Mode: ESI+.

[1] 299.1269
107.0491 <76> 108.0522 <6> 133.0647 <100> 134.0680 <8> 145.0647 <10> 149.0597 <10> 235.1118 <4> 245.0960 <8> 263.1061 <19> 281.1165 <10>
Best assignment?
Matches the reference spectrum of Enterolactone. Formula C18H18O4, ion [M+H]+, structure O=C1OCC(Cc2cccc(O)c2)C1Cc1cccc(O)c1. Isomers are not excluded. Class: Furanoid lignans. Elutes at 219 s.

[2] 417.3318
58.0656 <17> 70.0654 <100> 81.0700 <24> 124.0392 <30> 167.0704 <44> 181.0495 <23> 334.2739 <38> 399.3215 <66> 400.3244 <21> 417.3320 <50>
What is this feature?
Ion formula probably C22H45N2O5+. Elutes at 220 s.
Candidates for C22H44N2O5 [M+H]+, with the chance of each: CCNCC(O)(CCC(CO)CCCCCCC1CCC(O)C(C)N1)CC(=O)O 11%; other 89%

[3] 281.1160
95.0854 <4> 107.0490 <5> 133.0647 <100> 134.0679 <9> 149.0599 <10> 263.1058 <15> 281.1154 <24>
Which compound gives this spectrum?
Ion formula C18H17O3+; adduct and structure open. Likely class: Furanoid lignans. Elutes at 220 s.
Candidates for C18H18O4 [M+H-H2O]+, with the chance of each: Enterolactone, O=C1OCC(Cc2cccc(O)c2)C1Cc1cccc(O)c1 30%; other 70%

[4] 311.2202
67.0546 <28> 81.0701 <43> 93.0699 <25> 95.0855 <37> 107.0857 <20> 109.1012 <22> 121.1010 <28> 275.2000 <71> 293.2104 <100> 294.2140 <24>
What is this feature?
Ion formula C18H31O4+; adduct and structure open. Likely class: Fatty Acyls. Elutes at 221 s.

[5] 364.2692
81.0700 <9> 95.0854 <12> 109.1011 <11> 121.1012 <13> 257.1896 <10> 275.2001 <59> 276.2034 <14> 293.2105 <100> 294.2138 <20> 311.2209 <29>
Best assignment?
C18H38NO6+; most likely C18H34O6 as [M+NH4]+. No structure assigned. Likely class: Fatty Acyls. Elutes at 220 s.
Candidates for C18H34O6 [M+NH4]+, with the chance of each: Phloionic acid, O=C(O)CCCCCCCC(O)C(O)CCCCCCCC(=O)O 46%; other 54%

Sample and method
Species: Mus musculus
Mass spectrometer: Q Exactive
Run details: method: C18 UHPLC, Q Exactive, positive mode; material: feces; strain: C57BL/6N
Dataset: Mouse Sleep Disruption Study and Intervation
